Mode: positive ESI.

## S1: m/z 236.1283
81.0337 | 40 "C5H5O+"
90.9767 | 44
96.0809 | 55 "C6H10N+"
120.0810 | 874 "C8H10N+"
134.0604 | 48 "C8H8NO+"
137.1077 | 39
148.1125 | 63 "C10H14N+"
149.0836 | 117 "C9H11NO+•"
150.0551 | 45 "C8H8NO2+"
152.0822 | 48
164.0707 | 53 "C9H10NO2+"
190.0867 | 40 "C11H12NO2+"
190.1232 | 47 "C12H16NO+"
192.1023 | 968 "C11H14NO2+"
213.9229 | 55
217.0973 | 121
218.0818 | 75
219.1129 | 55
220.0970 | 279 "C12H14NO3+"
220.1082 | 63
236.1283 | 999 "precursor"
Interpretation: C13H18NO3+; most likely C13H17NO3 as [M+H]+. No structure assigned. RT = 0.6 min

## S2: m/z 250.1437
55.0547 | 38 "C4H7+"
81.0336 | 275 "C5H5O+"
83.0493 | 35 "C5H7O+"
96.0443 | 23 "C5H6NO+"
101.0598 | 71 "C5H9O2+"
111.0442 | 24 "C6H7O2+"
114.0663 | 25
126.0552 | 27 "C6H8NO2+"
134.0603 | 20 "C8H8NO+"
135.0919 | 23
137.0461 | 35
137.0600 | 20 "C8H9O2+"
138.0553 | 22 "C7H8NO2+"
150.0916 | 179 "C9H12NO+"
151.0947 | 23
152.0708 | 60 "C8H10NO2+"
155.0704 | 42 "C8H11O3+"
204.1024 | 33 "C12H14NO2+"
205.0974 | 20
205.1335 | 24
206.0817 | 67 "C11H12NO3+"
222.0439 | 22
232.0962 | 30
232.1336 | 30 "C14H18NO2+"
233.0921 | 20
234.0759 | 27
234.1123 | 23 "C13H16NO3+"
250.1438 | 999 "precursor"
Interpretation: Composition C14H20NO3+; not identified further. RT = 0.5 min

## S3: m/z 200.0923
70.0655 | 100 "C4H8N+"
80.0496 | 234 "C5H6N+"
84.0445 | 146 "C4H6NO+"
86.0965 | 127 "C5H12N+"
100.0758 | 120 "C5H10NO+"
121.0650 | 999 "C8H9O+"
122.0602 | 171 "C7H8NO+"
122.0683 | 86
128.9510 | 176
130.0502 | 352 "C5H8NO3+"
131.9745 | 163
135.9457 | 89
136.0760 | 151 "C8H10NO+"
137.0601 | 159 "C8H9O2+"
138.0917 | 416 "C8H12NO+"
140.0710 | 337 "C7H10NO2+"
146.9618 | 90
154.0864 | 581 "C8H12NO2+"
155.0705 | 139 "C8H11O3+"
158.9613 | 102
164.0705 | 155 "C9H10NO2+"
165.0546 | 110 "C9H9O3+"
166.0864 | 292
182.0816 | 536 "C9H12NO3+"
183.0657 | 194 "C9H11O4+"
183.0844 | 86
184.0973 | 167
200.0924 | 509 "precursor"
Interpretation: Composition C9H14NO4+; not identified further. RT = 0.6 min

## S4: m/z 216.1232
96.0444 | 268 "C5H6NO+"
114.0374 | 75
121.0650 | 999 "C8H9O+"
122.0684 | 99
125.0237 | 141
130.0502 | 94 "C5H8NO3+"
138.0917 | 116 "C8H12NO+"
148.0606 | 60 "C5H10NO4+"
152.1071 | 50 "C9H14NO+"
198.1130 | 328 "C10H16NO3+"
199.1163 | 43
216.1231 | 46 "precursor"
Interpretation: C10H18NO4+; most likely C10H17NO4 as [M+H]+. No structure assigned. RT = 0.7 min

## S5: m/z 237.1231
55.0548 | 45 "C4H7+"
96.0808 | 91 "C6H10N+"
101.0598 | 81 "C5H9O2+"
120.0810 | 999 "C8H10N+"
121.0843 | 66
137.1078 | 47 "C8H13N2+"
167.1179 | 43 "C9H15N2O+"
192.1023 | 48 "C11H14NO2+"
195.1134 | 103 "C10H15N2O2+"
219.1127 | 57 "C12H15N2O2+"
220.0971 | 46 "C12H14NO3+"
237.1225 | 175 "precursor"
Interpretation: C12H17N2O3+; most likely C12H16N2O3 as [M+H]+. No structure assigned. RT = 0.6 min

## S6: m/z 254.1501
70.0655 | 165 "C4H8N+"
81.0337 | 50 "C5H5O+"
84.0809 | 43 "C5H10N+"
101.0599 | 60 "C5H9O2+"
112.0395 | 42 "C5H6NO2+"
136.0761 | 47 "C8H10NO+"
140.0824 | 58 "C6H10N3O+"
148.1123 | 102 "C10H14N+"
167.1181 | 91 "C9H15N2O+"
175.1235 | 169 "C11H15N2+"
181.0974 | 52 "C9H13N2O2+"
194.1294 | 101 "C10H16N3O+"
195.1134 | 999 "C10H15N2O2+"
196.1168 | 130
209.0919 | 127 "C10H13N2O3+"
210.1233 | 56 "C10H16N3O2+"
212.1398 | 72 "C10H18N3O2+"
219.1126 | 101 "C12H15N2O2+"
232.9243 | 47
236.0920 | 85
236.1029 | 66
236.1280 | 88
236.1392 | 46 "C12H18N3O2+"
237.0870 | 63
237.1233 | 116 "C12H17N2O3+"
238.1074 | 60
238.1181 | 44 "C11H16N3O3+"
254.1502 | 576 "precursor"
Interpretation: Tentative composition C12H20N3O3+. RT = 0.8 min

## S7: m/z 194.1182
55.0548 | 39 "C4H7+"
58.0657 | 50 "C3H8N+"
70.0655 | 37 "C4H8N+"
89.0598 | 108
96.0445 | 92 "C5H6NO+"
101.0598 | 71 "C5H9O2+"
125.9643 | 27
131.0494 | 48 "C9H7O+"
131.9512 | 31
133.0765 | 32
135.0445 | 59 "C8H7O2+"
136.0763 | 39 "C8H10NO+"
141.9704 | 62
142.9784 | 58
148.1123 | 667 "C10H14N+"
149.0600 | 73 "C9H9O2+"
149.1158 | 69
149.9617 | 47
150.0555 | 80 "C8H8NO2+"
150.0917 | 65 "C9H12NO+"
170.9732 | 122
172.9525 | 37
172.9777 | 58
176.0707 | 30
178.0866 | 89 "C10H12NO2+"
188.9252 | 33
194.1181 | 999 "precursor"
Interpretation: C11H16NO2+; most likely C11H15NO2 as [M+H]+. No structure assigned. RT = 0.7 min.
Structure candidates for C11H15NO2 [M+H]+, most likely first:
0.27 N,N-Dimethyl-phenylalanine, CN(C)C(Cc1ccccc1)C(=O)O
0.73 not listed

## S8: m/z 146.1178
55.0548 | 59 "C4H7+"
72.0811 | 999 "C4H10N+"
73.0844 | 45
84.0445 | 125 "C4H6NO+"
86.0966 | 75 "C5H12N+"
100.1122 | 194 "C6H14N+"
123.9647 | 54
130.0504 | 57
146.1179 | 106 "precursor"
Interpretation: Composition C7H16NO2+; not identified further. RT = 0.7 min

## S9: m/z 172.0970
55.0548 | 199 "C4H7+"
72.0447 | 281 "C3H6NO+"
72.0810 | 187 "C4H10N+"
81.0700 | 101 "C6H9+"
82.0653 | 132 "C5H8N+"
86.0965 | 130 "C5H12N+"
89.0710 | 126
89.9399 | 137
98.0965 | 630 "C6H12N+"
99.0441 | 115 "C5H7O2+"
100.1121 | 999 "C6H14N+"
101.0598 | 263 "C5H9O2+"
107.9506 | 156
109.0650 | 138 "C7H9O+"
125.0600 | 105 "C7H9O2+"
125.9611 | 142
126.0916 | 749 "C7H12NO+"
127.0755 | 146 "C7H11O2+"
128.1437 | 133
130.9667 | 584
137.0602 | 252 "C8H9O2+"
142.1467 | 478
148.9772 | 818
149.9406 | 118
149.9615 | 157
150.0144 | 179
154.0864 | 460 "C8H12NO2+"
172.0969 | 636 "precursor"
Interpretation: Composition C8H14NO3+; not identified further. RT = 0.8 min

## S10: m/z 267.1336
55.0547 | 49 "C4H7+"
57.0704 | 31 "C4H9+"
81.0335 | 43 "C5H5O+"
88.0394 | 163 "C3H6NO2+"
90.0550 | 111 "C3H8NO2+"
91.8884 | 40
96.0444 | 709 "C5H6NO+"
96.0808 | 55 "C6H10N+"
97.0478 | 30
98.0964 | 45 "C6H12N+"
101.0598 | 43 "C5H9O2+"
110.0601 | 31 "C6H8NO+"
127.0392 | 39 "C6H7O3+"
140.0708 | 38 "C7H10NO2+"
141.0664 | 65 "C6H9N2O2+"
166.0861 | 40 "C9H12NO2+"
167.0815 | 41 "C8H11N2O2+"
205.0724 | 83
223.0826 | 260
250.1074 | 46 "C13H16NO4+"
251.1024 | 31 "C12H15N2O4+"
267.1337 | 999 "precursor"
Interpretation: Composition C13H19N2O4+; not identified further. RT = 0.6 min

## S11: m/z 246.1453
69.0702 | 97 "C5H9+"
70.0654 | 93 "C4H8N+"
72.0810 | 109 "C4H10N+"
83.0493 | 198 "C5H7O+"
86.0602 | 92 "C4H8NO+"
86.0965 | 187 "C5H12N+"
87.0441 | 91 "C4H7O2+"
87.0554 | 211 "C3H7N2O+"
100.0757 | 455 "C5H10NO+"
101.0598 | 299 "C5H9O2+"
104.0708 | 126 "C4H10NO2+"
116.0709 | 127 "C5H10NO2+"
118.0864 | 221 "C5H12NO2+"
121.0888 | 87 "C8H11N+•"
132.1023 | 103 "C6H14NO2+"
138.0916 | 103 "C8H12NO+"
141.1026 | 284 "C7H13N2O+"
166.0864 | 443 "C9H12NO2+"
168.1019 | 103 "C9H14NO2+"
182.0815 | 114 "C9H12NO3+"
182.1179 | 131
183.1133 | 237 "C9H15N2O2+"
187.1081 | 181 "C8H15N2O3+"
212.0920 | 444
228.1234 | 200
229.1179 | 166 "C10H17N2O4+"
230.1028 | 83
246.1443 | 999 "precursor"
Interpretation: C10H20N3O4+; most likely C10H19N3O4 as [M+H]+. No structure assigned. Likely class: Carboxylic acids and derivatives. RT = 0.5 min.
Structure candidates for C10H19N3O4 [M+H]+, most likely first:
0.06 Asparaginyl-Isoleucine, CCC(C)C(NC(=O)C(N)CC(N)=O)C(=O)O
0.05 Asn-Leu, CC(C)CC(NC(=O)C(N)CC(N)=O)C(=O)O
0.89 not listed

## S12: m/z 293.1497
55.0547 | 21 "C4H7+"
70.0654 | 225 "C4H8N+"
72.0809 | 23 "C4H10N+"
81.0336 | 262 "C5H5O+"
83.0492 | 68 "C5H7O+"
84.0809 | 19 "C5H10N+"
86.0964 | 14 "C5H12N+"
96.0444 | 233 "C5H6NO+"
101.0597 | 18 "C5H9O2+"
114.0552 | 310 "C5H8NO2+"
115.0584 | 22
116.0707 | 201 "C5H10NO2+"
117.0739 | 14
136.0760 | 24 "C8H10NO+"
150.0912 | 19 "C9H12NO+"
152.1070 | 42 "C9H14NO+"
195.1129 | 16 "C10H15N2O2+"
198.1129 | 23 "C10H16NO3+"
249.1598 | 24 "C14H21N2O2+"
276.1215 | 17
293.1493 | 999 "precursor"
Interpretation: Tentative composition C15H21N2O4+. This ion alone may not settle the call. RT = 0.8 min

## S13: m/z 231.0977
56.0500 | 82 "C3H6N+"
70.0655 | 149 "C4H8N+"
71.0495 | 142 "C4H7O+"
74.0603 | 999 "C3H8NO+"
81.0337 | 63 "C5H5O+"
84.0445 | 79 "C4H6NO+"
84.0809 | 133 "C5H10N+"
86.0602 | 85 "C4H8NO+"
86.0965 | 207 "C5H12N+"
101.0711 | 47 "C4H9N2O+"
115.0504 | 147 "C4H7N2O2+"
116.0708 | 123 "C5H10NO2+"
129.1025 | 165 "C6H13N2O+"
130.0866 | 105 "C6H12NO2+"
132.1022 | 263 "C6H14NO2+"
136.0762 | 46 "C8H10NO+"
147.1131 | 52 "C6H15N2O2+"
151.0995 | 55
168.1020 | 106
184.0429 | 51
185.0925 | 649 "C8H13N2O3+"
186.0966 | 56
186.1128 | 66
187.1445 | 162
213.0868 | 83 "C9H13N2O4+"
214.0867 | 47
214.1075 | 56
215.1391 | 46
Interpretation: C9H15N2O5+; most likely C9H14N2O5 as [M+H]+. No structure assigned. RT = 0.6 min

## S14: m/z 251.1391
55.0547 | 45 "C4H7+"
69.0702 | 56 "C5H9+"
76.0395 | 48 "C2H6NO2+"
80.0497 | 730 "C5H6N+"
83.0493 | 31 "C5H7O+"
84.0808 | 57 "C5H10N+"
88.0392 | 77 "C3H6NO2+"
90.0550 | 71 "C3H8NO2+"
101.0598 | 44 "C5H9O2+"
148.1122 | 66 "C10H14N+"
150.0553 | 39 "C8H8NO2+"
152.0704 | 34 "C8H10NO2+"
165.0551 | 39 "C9H9O3+"
181.0976 | 33 "C9H13N2O2+"
189.0548 | 29
189.0913 | 34 "C12H13O2+"
205.1336 | 30 "C12H17N2O+"
206.0815 | 215 "C11H12NO3+"
206.1031 | 45
206.1176 | 30 "C12H16NO2+"
207.1127 | 38 "C11H15N2O2+"
234.0754 | 43
234.1121 | 81 "C13H16NO3+"
235.1068 | 30
251.1387 | 999 "precursor"
Interpretation: Composition C13H19N2O3+; not identified further. RT = 0.8 min

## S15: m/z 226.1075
55.0547 | 140 "C4H7+"
70.0654 | 451 "C4H8N+"
83.0493 | 45 "C5H7O+"
84.0445 | 526 "C4H6NO+"
101.0598 | 245 "C5H9O2+"
116.0708 | 998 "C5H10NO2+"
126.0552 | 379 "C6H8NO2+"
133.0321 | 82
152.0707 | 43 "C8H10NO2+"
164.1072 | 47 "C10H14NO+"
170.0562 | 41
180.0658 | 118 "C9H10NO3+"
181.0974 | 193
182.0816 | 56 "C9H12NO3+"
182.1180 | 88 "C10H16NO2+"
200.1075 | 45
207.1133 | 53
208.0972 | 85 "C11H14NO3+"
209.0922 | 160
226.1075 | 999 "precursor"
Interpretation: Composition C11H16NO4+; not identified further. RT = 0.7 min

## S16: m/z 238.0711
138.0553 | 54 "C7H8NO2+"
164.0706 | 119 "C9H10NO2+"
192.0659 | 999 "C10H10NO3+"
192.1022 | 234
193.0695 | 117
220.0969 | 74
238.0710 | 303 "precursor"
Interpretation: C11H12NO5+; most likely C11H11NO5 as [M+H]+. No structure assigned. RT = 0.7 min

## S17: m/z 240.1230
55.0547 | 110 "C4H7+"
58.0656 | 45 "C3H8N+"
70.0654 | 91 "C4H8N+"
71.0494 | 51 "C4H7O+"
81.0336 | 46 "C5H5O+"
83.0493 | 60 "C5H7O+"
101.0598 | 274 "C5H9O2+"
108.0446 | 89 "C6H6NO+"
122.0602 | 365 "C7H8NO+"
124.0760 | 131 "C7H10NO+"
128.0322 | 32
138.0916 | 36 "C8H12NO+"
140.0709 | 217 "C7H10NO2+"
152.0708 | 41 "C8H10NO2+"
177.1026 | 40
178.0863 | 33 "C10H12NO2+"
194.0817 | 41 "C10H12NO3+"
194.1181 | 42 "C11H16NO2+"
195.1134 | 35
196.0975 | 32 "C10H14NO3+"
205.0978 | 27
213.1600 | 43
222.0765 | 32
222.1125 | 339 "C12H16NO3+"
223.1069 | 69
223.1177 | 33
224.0918 | 46 "C11H14NO4+"
240.1228 | 999 "precursor"
Interpretation: Composition C12H18NO4+; not identified further. RT = 0.5 min

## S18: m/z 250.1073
55.0547 | 25 "C4H7+"
81.0336 | 27 "C5H5O+"
83.0493 | 22 "C5H7O+"
84.0809 | 21 "C5H10N+"
87.0441 | 21 "C4H7O2+"
101.0599 | 36 "C5H9O2+"
113.0599 | 37 "C6H9O2+"
114.0664 | 22
126.0551 | 32 "C6H8NO2+"
140.0348 | 24 "C6H6NO3+"
149.0823 | 22
151.0628 | 24 "C8H9NO2+•"
151.0868 | 22
152.0707 | 27 "C8H10NO2+"
169.0858 | 24 "C9H13O3+"
178.0503 | 27 "C9H8NO3+"
190.0870 | 24 "C11H12NO2+"
204.1024 | 41 "C12H14NO2+"
206.0816 | 63 "C11H12NO3+"
206.1174 | 27 "C12H16NO2+"
226.9236 | 47
232.0602 | 22
232.0967 | 81 "C13H14NO3+"
232.1327 | 25
233.0818 | 26 "C13H13O4+"
234.0875 | 23
234.1123 | 61
250.1074 | 999 "precursor"
Interpretation: Composition C13H16NO4+; not identified further. RT = 0.7 min

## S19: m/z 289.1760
55.0547 | 37 "C4H7+"
70.0654 | 22 "C4H8N+"
81.0337 | 127 "C5H5O+"
83.0492 | 24 "C5H7O+"
86.0602 | 10 "C4H8NO+"
89.0709 | 10 "C3H9N2O+"
90.9766 | 11
100.0758 | 52 "C5H10NO+"
101.0598 | 240 "C5H9O2+"
102.0630 | 10
111.0442 | 13 "C6H7O2+"
118.0864 | 30 "C5H12NO2+"
131.0819 | 18 "C5H11N2O2+"
132.1024 | 10 "C6H14NO2+"
165.0549 | 11
170.0562 | 11
188.0672 | 10
189.1238 | 37 "C8H17N2O3+"
220.9346 | 10
227.0914 | 11
255.0865 | 14
272.1284 | 16
289.1759 | 999 "precursor"
Interpretation: Composition C13H25N2O5+; not identified further. RT = 0.7 min

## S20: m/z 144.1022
72.0810 | 53 "C4H10N+"
84.9598 | 583
85.0285 | 51 "C4H5O2+"
98.0601 | 54 "C5H8NO+"
98.0965 | 151 "C6H12N+"
100.1121 | 243 "C6H14N+"
102.9703 | 93
114.1154 | 248
121.9664 | 46
122.0195 | 158
126.0916 | 999 "C7H12NO+"
127.0949 | 73
144.1022 | 824 "precursor"
Interpretation: Composition C7H14NO2+; not identified further. RT = 0.6 min

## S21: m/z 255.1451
70.0654 | 175 "C4H8N+"
81.0337 | 70 "C5H5O+"
84.0445 | 69 "C4H6NO+"
98.0601 | 42 "C5H8NO+"
101.0598 | 79 "C5H9O2+"
111.0441 | 47 "C6H7O2+"
126.0554 | 51 "C6H8NO2+"
136.0760 | 81 "C8H10NO+"
140.0710 | 102 "C7H10NO2+"
154.0864 | 89 "C8H12NO2+"
155.0816 | 44 "C7H11N2O2+"
164.0706 | 190 "C9H10NO2+"
167.1180 | 71 "C9H15N2O+"
182.0816 | 179 "C9H12NO3+"
192.0659 | 482
192.1022 | 42
195.1134 | 894 "C10H15N2O2+"
196.0974 | 47 "C10H14NO3+"
196.1168 | 94
210.0765 | 73
237.1228 | 49
238.0710 | 386
238.1185 | 999 "C11H16N3O3+"
239.1027 | 82
239.1221 | 106
255.1443 | 127 "precursor"
Interpretation: Composition C11H19N4O3+; not identified further. RT = 0.5 min

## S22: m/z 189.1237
55.0547 | 86 "C4H7+"
70.0654 | 58 "C4H8N+"
72.0447 | 140 "C3H6NO+"
75.0555 | 58 "C2H7N2O+"
83.0493 | 68 "C5H7O+"
86.0965 | 254 "C5H12N+"
97.0649 | 71 "C6H9O+"
98.0965 | 94 "C6H12N+"
100.0758 | 351 "C5H10NO+"
101.0598 | 219 "C5H9O2+"
125.0600 | 70 "C7H9O2+"
126.0916 | 999 "C7H12NO+"
130.0504 | 50 "C5H8NO3+"
132.1022 | 117 "C6H14NO2+"
142.0865 | 45 "C7H12NO2+"
143.1182 | 186 "C7H15N2O+"
144.1022 | 760 "C7H14NO2+"
153.0548 | 99
172.0970 | 337 "C8H14NO3+"
Interpretation: C8H17N2O3+; most likely C8H16N2O3 as [M+H]+. No structure assigned. RT = 0.6 min.
Structure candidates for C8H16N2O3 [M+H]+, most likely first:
0.21 Gly-Ile, CCC(C)C(NC(=O)CN)C(=O)O
0.04 Gly-Leu, CC(C)CC(NC(=O)CN)C(=O)O
0.75 not listed

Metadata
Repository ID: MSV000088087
